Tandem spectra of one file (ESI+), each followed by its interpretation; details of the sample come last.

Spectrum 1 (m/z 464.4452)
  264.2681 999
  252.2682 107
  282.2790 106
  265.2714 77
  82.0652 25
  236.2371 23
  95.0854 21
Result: Fragments are those of a ceramide. Mass fits Cer 18:1;O2/12:0, C30H59NO3, as [M+H-H2O]+. tR 558 s.
Peak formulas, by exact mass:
  282.2790 = C18H36NO+
  264.2681 = C18H34N+
  252.2682 = C17H34N+

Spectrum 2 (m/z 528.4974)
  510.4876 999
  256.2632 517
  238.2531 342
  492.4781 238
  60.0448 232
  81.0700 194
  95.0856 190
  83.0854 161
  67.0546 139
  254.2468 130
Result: Likely formula C32H65NO4 ([M+H]+, ion C32H66NO4+). Class: Sphingolipids. tR 562 s.
Peak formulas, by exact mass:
  510.4876 = C32H64NO3+ (H2O lost)
  492.4781 = C32H62NO2+ (2 H2O lost)
  256.2632 = C16H34NO+
  254.2468 = C16H32NO+
  238.2531 = C16H32N+
  95.0856 = C7H11+
  83.0854 = C6H11+
  81.0700 = C6H9+
  67.0546 = C5H7+
  60.0448 = C2H6NO+

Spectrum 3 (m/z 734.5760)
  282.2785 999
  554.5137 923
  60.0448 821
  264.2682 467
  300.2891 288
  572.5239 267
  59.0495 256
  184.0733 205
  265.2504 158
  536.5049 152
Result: Likely formula C40H79NO10 ([M+H]+, ion C40H80NO10+). tR 540 s.
Peak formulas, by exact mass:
  572.5239 = C34H70NO5+
  554.5137 = C34H68NO4+
  536.5049 = C34H66NO3+
  300.2891 = C18H38NO2+
  282.2785 = C18H36NO+
  264.2682 = C18H34N+
  184.0733 = C9H12O4+•
  60.0448 = C2H6NO+
  59.0495 = C3H7O+

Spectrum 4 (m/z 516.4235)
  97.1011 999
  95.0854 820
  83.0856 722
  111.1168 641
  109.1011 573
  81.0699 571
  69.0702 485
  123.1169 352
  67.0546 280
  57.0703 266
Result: Likely formula C29H54O6 ([M+NH4]+, ion C29H58NO6+). tR 550 s.
Peak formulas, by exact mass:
  123.1169 = C9H15+
  111.1168 = C8H15+
  109.1011 = C8H13+
  97.1011 = C7H13+
  95.0854 = C7H11+
  83.0856 = C6H11+
  81.0699 = C6H9+
  69.0702 = C5H9+
  67.0546 = C5H7+
  57.0703 = C4H9+

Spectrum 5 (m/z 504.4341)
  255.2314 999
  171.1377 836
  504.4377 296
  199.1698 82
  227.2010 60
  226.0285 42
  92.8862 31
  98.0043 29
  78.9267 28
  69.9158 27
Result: Not annotated. tR 558 s.

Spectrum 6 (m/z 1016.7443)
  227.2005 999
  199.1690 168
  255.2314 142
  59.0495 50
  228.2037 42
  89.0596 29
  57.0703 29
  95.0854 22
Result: No annotation. tR 552 s.

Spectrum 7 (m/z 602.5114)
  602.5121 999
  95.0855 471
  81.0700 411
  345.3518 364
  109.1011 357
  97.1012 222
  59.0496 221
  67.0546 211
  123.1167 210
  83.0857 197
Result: Composition C38H68NO4+; not identified further. tR 544 s.
Peak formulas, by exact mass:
  602.5121 = C38H68NO4+ (precursor)
  345.3518 = C25H45+
  123.1167 = C9H15+
  109.1011 = C8H13+
  97.1012 = C7H13+
  95.0855 = C7H11+
  83.0857 = C6H11+
  81.0700 = C6H9+
  67.0546 = C5H7+
  59.0496 = C3H7O+

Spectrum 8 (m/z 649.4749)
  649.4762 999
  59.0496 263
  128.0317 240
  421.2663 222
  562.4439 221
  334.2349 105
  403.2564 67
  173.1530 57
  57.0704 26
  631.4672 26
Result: Likely formula C35H66N2O7 ([M+Na]+, ion C35H66N2NaO7+). Class: Carboxylic acids and derivatives. tR 562 s.
Chance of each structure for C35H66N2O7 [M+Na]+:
  0.10 CC(C)CCCCCCCCCCC(=O)OC(CCCCCCCCCCC(C)C)CC(=O)NCC(=O)NC(CO)C(=O)O (in silico)
  0.07 NAGlySer 14:0/16:0, CCCCCCCCCCCCCC(=O)OC(CCCCCCCC)CCCCCCC(=O)NCC(=O)NC(CO)C(=O)O
  0.05 CCCCCCCCCCCCCC(=O)OC(CCCCCCCCCCCCC)CC(=O)NCC(=O)NC(CO)C(=O)O (in silico)
  0.78 something else
Peak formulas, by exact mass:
  649.4762 = C35H66N2NaO7+ (precursor)
  631.4672 = C35H64N2NaO6+ (H2O lost)
  421.2663 = C21H38N2NaO5+
  403.2564 = C21H36N2NaO4+
  334.2349 = C18H33NNaO3+
  173.1530 = C10H21O2+
  128.0317 = C3H7NNaO3+
  59.0496 = C3H7O+
  57.0704 = C4H9+

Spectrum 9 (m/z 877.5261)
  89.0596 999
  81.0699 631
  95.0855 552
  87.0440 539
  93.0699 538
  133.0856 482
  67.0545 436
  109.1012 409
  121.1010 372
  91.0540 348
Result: C48H77O14+ fits the precursor and fragments; [M+H]+ of C48H76O14. Structure not assigned. tR 524 s.
Peak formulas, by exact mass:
  109.1012 = C8H13+
  95.0855 = C7H11+
  93.0699 = C7H9+
  91.0540 = C7H7+
  87.0440 = C4H7O2+
  81.0699 = C6H9+
  67.0545 = C5H7+

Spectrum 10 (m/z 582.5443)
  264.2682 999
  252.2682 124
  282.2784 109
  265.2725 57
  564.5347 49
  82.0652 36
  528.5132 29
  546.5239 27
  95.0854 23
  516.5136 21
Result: Lipid Cer 36:1;O3 (C36H71NO4, [M+H]+); chains and positions are not fixed. tR 559 s.
Peak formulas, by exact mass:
  564.5347 = C36H70NO3+ (H2O lost)
  282.2784 = C18H36NO+
  264.2682 = C18H34N+
  252.2682 = C17H34N+

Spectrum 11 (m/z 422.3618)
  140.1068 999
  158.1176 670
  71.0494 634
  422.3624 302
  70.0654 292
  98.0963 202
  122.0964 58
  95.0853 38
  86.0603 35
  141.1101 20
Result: Best ion formula, uncertain: C26H48NO3+. tR 546 s.
Peak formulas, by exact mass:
  422.3624 = C26H48NO3+ (precursor)
  158.1176 = C8H16NO2+
  140.1068 = C8H14NO+
  122.0964 = C8H12N+
  98.0963 = C6H12N+
  71.0494 = C4H7O+
  70.0654 = C4H8N+

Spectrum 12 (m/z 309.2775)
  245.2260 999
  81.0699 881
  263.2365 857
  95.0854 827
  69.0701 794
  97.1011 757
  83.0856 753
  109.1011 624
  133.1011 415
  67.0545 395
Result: [M+H]+ of FA 18:2 ethyl ester, C20H36O2; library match, given at the level the spectrum supports. Class: fatty acid ester. tR 534 s.
Peak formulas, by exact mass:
  263.2365 = C18H31O+ (C2H6O lost)
  245.2260 = C18H29+ (C2H8O2 lost)
  109.1011 = C8H13+
  97.1011 = C7H13+
  95.0854 = C7H11+
  83.0856 = C6H11+
  81.0699 = C6H9+

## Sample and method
Organism: Homo sapiens
Acquired on: Q Exactive
Study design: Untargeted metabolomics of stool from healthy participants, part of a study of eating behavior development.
This injection: clinical group: healthy; material: stool; extract: ethanol-water (9:1); method: C18 RP-UHPLC, Q Exactive, positive mode
Project: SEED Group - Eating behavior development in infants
Tags: Metabolomics
Repository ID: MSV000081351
